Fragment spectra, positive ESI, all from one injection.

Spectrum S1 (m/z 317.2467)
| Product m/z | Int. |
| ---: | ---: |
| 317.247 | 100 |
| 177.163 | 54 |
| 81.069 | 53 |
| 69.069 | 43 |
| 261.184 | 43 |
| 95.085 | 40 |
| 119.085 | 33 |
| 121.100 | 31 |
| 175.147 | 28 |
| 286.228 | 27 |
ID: Composition C21H33O2+; not identified further. It comes off at 13.8 min.

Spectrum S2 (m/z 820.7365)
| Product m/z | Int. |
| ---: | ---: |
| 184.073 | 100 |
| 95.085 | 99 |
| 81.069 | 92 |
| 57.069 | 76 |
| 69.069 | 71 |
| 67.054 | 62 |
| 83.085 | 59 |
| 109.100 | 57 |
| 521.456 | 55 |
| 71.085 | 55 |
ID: Level 4: C51H98NO6+. It comes off at 14.1 min.

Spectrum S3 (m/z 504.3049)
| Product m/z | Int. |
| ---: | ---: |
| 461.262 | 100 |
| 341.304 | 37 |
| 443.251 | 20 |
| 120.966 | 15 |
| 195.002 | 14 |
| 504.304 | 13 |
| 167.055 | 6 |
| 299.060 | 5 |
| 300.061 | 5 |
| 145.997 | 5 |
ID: C23H48NO7P, seen as [M+Na]+: LPE 18:0. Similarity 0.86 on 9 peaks. It comes off at 13.7 min.

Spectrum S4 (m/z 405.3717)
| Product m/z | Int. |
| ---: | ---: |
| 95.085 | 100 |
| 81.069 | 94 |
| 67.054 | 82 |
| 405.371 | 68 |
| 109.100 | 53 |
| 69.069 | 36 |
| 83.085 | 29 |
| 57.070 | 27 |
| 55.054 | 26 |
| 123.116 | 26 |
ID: Composition C27H49O2+; not identified further. It comes off at 13.9 min.

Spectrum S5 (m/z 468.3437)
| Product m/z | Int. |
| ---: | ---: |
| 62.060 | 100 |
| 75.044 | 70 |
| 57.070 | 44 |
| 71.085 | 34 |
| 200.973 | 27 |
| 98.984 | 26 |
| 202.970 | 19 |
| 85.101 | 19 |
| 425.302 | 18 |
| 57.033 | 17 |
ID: Composition C23H51NO6P+; not identified further. It comes off at 14.1 min.

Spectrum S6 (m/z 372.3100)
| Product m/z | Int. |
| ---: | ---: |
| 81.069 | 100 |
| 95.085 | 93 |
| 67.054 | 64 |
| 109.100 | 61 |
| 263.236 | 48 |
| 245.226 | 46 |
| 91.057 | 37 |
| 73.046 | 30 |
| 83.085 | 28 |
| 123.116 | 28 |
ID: Tentative: MG 18:2 (C21H38O4, [M+NH4]+). The chain is known only by its carbons and double bonds. It comes off at 13.5 min.

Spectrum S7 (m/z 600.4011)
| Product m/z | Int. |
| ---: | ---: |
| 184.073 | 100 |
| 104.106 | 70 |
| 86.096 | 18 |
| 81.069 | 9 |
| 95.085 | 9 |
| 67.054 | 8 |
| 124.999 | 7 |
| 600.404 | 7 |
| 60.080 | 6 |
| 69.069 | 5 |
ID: LPC 24:4, C32H58NO7P, [M+H]+; lysophosphatidylcholine by its class-specific fragments. Double-bond position and branching are not determined. It comes off at 13.8 min.

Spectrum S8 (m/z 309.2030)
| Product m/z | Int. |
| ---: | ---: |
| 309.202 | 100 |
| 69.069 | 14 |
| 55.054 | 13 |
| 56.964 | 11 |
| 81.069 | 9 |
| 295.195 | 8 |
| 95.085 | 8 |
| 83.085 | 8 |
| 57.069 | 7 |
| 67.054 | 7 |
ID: Likely formula C16H30O4 ([M+Na]+, ion C16H30NaO4+). It comes off at 13.4 min.

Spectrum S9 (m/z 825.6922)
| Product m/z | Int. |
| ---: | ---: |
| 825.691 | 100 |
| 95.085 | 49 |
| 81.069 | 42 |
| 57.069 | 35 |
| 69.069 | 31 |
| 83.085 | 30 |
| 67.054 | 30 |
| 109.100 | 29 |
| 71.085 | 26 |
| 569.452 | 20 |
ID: Tentative composition C51H94NaO6+. It comes off at 13.9 min.

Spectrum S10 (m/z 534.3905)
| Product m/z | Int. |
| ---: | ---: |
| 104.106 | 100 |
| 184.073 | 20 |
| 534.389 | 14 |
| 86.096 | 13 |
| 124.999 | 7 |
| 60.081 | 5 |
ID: Composition C28H57NO6P+; not identified further. It comes off at 13.8 min.

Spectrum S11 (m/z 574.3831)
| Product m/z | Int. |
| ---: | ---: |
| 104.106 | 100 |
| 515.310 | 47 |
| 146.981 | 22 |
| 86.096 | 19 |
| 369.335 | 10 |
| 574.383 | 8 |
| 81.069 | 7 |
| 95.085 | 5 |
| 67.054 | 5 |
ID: Likely formula C28H58NO7P ([M+Na]+, ion C28H58NNaO7P+). It comes off at 14.3 min.

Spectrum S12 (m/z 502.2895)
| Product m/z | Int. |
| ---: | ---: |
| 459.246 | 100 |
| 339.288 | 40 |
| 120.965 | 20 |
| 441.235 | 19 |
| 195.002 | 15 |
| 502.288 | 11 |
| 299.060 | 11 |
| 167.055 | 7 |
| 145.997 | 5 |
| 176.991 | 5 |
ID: [M+Na]+ of C23H46NO7P. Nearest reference: LPE 18:1; the fit is partial. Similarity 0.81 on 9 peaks. It comes off at 13.4 min.

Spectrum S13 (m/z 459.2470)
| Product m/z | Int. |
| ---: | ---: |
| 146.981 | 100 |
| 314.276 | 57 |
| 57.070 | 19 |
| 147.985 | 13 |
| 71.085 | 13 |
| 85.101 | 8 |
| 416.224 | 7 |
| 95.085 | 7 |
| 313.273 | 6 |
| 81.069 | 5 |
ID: Composition C21H41NaO7P+; not identified further. This ion alone may not settle the call. It comes off at 13.3 min.

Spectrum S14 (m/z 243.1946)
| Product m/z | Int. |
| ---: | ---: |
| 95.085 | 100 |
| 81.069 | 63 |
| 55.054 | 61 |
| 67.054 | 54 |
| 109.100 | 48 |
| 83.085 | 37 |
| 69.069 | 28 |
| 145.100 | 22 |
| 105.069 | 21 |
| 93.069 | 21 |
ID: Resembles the [M+H-H2O]+ spectrum of FA 18:1;O2 (m/z 297.2424); the precursor differs by -C4H6. Ion formula C14H27O3+. Treat the relationship as a lead only. It comes off at 13.9 min.

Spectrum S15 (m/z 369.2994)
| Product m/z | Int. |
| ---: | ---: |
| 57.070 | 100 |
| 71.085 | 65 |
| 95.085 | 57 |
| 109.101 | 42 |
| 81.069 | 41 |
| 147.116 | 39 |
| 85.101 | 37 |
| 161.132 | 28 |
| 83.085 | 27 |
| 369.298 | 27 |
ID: Composition C22H41O4+; not identified further. It comes off at 14.3 min.

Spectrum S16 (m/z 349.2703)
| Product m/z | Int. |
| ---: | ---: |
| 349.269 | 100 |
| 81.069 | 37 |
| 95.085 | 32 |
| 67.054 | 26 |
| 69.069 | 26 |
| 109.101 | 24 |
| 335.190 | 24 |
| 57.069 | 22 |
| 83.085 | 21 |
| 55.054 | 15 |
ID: Composition C20H38NaO3+; not identified further. This ion alone may not settle the call. It comes off at 14.0 min.

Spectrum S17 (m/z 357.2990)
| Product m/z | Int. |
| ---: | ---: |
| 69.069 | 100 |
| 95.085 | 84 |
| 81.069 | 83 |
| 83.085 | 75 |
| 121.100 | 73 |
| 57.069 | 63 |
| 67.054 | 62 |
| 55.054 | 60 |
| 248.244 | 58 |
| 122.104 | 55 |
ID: Tentative: MG 18:1 (C21H40O4, [M+H]+). Double-bond position and branching are not determined. It comes off at 13.8 min.

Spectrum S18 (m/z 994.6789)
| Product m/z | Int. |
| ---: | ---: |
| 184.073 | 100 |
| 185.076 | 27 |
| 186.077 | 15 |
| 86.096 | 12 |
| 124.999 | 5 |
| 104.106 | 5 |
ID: Unknown. It comes off at 13.2 min.

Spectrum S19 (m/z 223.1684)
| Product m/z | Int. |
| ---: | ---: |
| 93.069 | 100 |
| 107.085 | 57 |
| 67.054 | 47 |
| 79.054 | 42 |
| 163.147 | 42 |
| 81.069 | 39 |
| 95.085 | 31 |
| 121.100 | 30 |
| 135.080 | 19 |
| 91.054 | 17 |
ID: Composition C14H23O2+; not identified further. It comes off at 13.9 min.

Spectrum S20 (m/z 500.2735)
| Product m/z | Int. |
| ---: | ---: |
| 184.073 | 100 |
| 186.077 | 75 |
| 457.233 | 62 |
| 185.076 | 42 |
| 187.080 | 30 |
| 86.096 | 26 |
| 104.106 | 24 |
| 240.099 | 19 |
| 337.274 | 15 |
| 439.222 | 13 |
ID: Composition C23H44NNaO7P+; not identified further. It comes off at 13.1 min.

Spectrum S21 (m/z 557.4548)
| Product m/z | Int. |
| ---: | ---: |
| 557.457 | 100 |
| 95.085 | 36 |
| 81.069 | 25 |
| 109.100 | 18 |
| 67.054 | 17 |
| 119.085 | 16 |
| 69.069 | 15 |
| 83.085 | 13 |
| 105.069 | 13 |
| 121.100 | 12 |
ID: No confident match or formula. It comes off at 14.0 min.

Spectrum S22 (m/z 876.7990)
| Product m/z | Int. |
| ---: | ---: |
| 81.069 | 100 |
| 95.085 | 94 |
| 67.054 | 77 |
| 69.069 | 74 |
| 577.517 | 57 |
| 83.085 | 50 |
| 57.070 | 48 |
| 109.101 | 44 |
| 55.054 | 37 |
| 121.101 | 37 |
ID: Composition C55H106NO6+; not identified further. It comes off at 14.3 min.

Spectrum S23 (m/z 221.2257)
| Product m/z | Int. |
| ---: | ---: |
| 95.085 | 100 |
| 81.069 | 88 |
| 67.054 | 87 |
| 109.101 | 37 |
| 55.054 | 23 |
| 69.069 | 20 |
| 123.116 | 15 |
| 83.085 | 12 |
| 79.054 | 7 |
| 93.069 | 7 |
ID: Composition C16H29+; not identified further. It comes off at 13.7 min.

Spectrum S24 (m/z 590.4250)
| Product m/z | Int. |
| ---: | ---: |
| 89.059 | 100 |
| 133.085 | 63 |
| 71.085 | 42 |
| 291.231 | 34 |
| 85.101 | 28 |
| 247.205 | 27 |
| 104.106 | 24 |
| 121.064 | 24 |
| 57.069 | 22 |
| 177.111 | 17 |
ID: Composition C31H60NO9+; not identified further. It comes off at 13.2 min.

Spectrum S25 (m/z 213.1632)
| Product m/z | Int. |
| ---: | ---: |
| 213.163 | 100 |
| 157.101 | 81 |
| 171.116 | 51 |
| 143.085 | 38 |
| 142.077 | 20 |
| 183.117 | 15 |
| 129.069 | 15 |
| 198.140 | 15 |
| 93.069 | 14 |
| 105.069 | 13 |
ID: Composition C16H21+; not identified further. It comes off at 13.8 min.

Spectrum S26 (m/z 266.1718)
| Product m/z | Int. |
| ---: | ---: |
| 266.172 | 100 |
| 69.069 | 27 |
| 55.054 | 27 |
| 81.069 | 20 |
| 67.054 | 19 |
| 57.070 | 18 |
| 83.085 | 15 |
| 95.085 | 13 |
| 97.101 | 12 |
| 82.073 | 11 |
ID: Composition C13H25NNaO3+; not identified further. This ion alone may not settle the call. It comes off at 13.9 min.

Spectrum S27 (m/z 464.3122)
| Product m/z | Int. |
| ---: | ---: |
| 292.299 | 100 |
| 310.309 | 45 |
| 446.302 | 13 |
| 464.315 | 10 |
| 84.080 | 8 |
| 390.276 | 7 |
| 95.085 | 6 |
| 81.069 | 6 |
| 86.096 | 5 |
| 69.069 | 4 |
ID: Likely formula C23H46NO6P ([M+H]+, ion C23H47NO6P+). It comes off at 13.5 min.
Structure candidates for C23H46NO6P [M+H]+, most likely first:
- 13% CCCCCC=CCC=CCCCCCCCCNCCOP(=O)(O)OCC(O)CO (in silico)
- 87% none of these

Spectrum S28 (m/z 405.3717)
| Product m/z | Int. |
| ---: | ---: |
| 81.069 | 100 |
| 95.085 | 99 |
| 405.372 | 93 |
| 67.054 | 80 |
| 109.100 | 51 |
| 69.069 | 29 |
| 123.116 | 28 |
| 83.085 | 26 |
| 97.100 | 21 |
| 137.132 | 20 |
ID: Composition C27H49O2+; not identified further. It comes off at 14.3 min.

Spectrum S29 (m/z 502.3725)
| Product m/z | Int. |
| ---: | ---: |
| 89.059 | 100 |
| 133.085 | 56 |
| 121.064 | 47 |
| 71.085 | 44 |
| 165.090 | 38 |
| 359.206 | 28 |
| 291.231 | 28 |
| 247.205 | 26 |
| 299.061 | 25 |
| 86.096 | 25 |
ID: Composition C27H52NO7+; not identified further. It comes off at 13.2 min.

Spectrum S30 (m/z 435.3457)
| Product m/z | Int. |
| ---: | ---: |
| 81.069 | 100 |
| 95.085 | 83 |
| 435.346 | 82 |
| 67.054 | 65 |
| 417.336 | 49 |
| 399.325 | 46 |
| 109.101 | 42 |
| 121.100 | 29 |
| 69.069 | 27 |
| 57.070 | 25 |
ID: Composition C27H47O4+; not identified further. It comes off at 14.3 min.

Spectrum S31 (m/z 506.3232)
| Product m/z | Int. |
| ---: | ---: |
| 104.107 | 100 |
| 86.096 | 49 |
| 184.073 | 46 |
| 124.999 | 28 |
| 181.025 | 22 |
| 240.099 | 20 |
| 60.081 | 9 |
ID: [M+H]+ of LPC 17:2, C25H48NO7P (rule-based lipid annotation). It comes off at 13.5 min.

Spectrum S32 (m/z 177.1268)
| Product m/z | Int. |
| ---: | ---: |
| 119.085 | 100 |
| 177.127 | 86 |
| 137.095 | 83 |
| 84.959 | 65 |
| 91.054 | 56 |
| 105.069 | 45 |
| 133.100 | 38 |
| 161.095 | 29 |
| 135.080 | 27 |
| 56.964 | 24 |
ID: Composition C12H17O+; not identified further. It comes off at 13.4 min.

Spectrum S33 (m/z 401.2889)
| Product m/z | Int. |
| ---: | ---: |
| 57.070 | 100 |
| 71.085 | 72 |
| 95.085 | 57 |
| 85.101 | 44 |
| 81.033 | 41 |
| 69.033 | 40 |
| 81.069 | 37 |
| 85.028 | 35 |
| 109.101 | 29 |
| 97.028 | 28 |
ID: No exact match. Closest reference: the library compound, CCCCCCCCCCCCCCCC(=O)OCC(O)c1oc(O)c(O)c1O ([M+H]+ 415.2690), shifted by -13.9793 (+H2 -O). Likely C22H40O6, observed as [M+H]+. Probably a carbonyl reduced to CH2; the site is not known. The formula is firmer than the structure. It comes off at 13.3 min.

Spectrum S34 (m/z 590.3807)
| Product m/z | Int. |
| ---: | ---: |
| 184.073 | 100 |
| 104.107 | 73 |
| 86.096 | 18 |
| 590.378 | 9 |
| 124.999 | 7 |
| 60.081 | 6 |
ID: Composition C30H57NO8P+; not identified further. It comes off at 13.5 min.

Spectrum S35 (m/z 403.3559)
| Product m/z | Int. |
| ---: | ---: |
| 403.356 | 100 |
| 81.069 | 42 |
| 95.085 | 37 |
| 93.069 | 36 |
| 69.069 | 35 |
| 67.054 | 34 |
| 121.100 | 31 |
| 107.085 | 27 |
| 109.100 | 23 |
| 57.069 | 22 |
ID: Composition C27H47O2+; not identified further. It comes off at 14.0 min.

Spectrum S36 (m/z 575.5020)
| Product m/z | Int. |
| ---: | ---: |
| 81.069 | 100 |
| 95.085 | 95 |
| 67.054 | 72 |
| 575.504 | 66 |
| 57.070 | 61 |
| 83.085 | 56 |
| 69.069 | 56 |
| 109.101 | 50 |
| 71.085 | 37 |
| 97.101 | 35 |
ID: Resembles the [M+H-H2O]+ spectrum of DG 34:1 (m/z 577.5190); the precursor differs by -H2. That gives C37H67O4+. Treat the relationship as a lead only. It comes off at 13.8 min.

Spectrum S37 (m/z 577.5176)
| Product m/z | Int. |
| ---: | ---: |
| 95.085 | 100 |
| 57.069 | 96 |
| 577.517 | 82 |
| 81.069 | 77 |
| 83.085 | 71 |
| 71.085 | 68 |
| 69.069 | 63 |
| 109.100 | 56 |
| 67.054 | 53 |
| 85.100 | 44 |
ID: Composition C37H69O4+; not identified further. It comes off at 13.8 min.

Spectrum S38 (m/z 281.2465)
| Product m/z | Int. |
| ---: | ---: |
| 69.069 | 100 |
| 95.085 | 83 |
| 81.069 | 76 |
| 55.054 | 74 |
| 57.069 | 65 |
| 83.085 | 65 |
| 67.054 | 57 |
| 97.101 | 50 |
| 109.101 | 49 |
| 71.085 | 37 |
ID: Composition C18H33O2+; not identified further. Likely class: Fatty Acyls. It comes off at 13.9 min.

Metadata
Sample origin: Homo sapiens
Mass spectrometer: Orbitrap Fusion Lumos
Study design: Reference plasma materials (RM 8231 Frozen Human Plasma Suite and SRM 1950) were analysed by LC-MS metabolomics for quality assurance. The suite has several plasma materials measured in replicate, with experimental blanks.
Extract: cold ethanol protein precipitation
Method: C18 HSS T3, positive mode
Material: plasma (NIST SRM 1950)
Dataset: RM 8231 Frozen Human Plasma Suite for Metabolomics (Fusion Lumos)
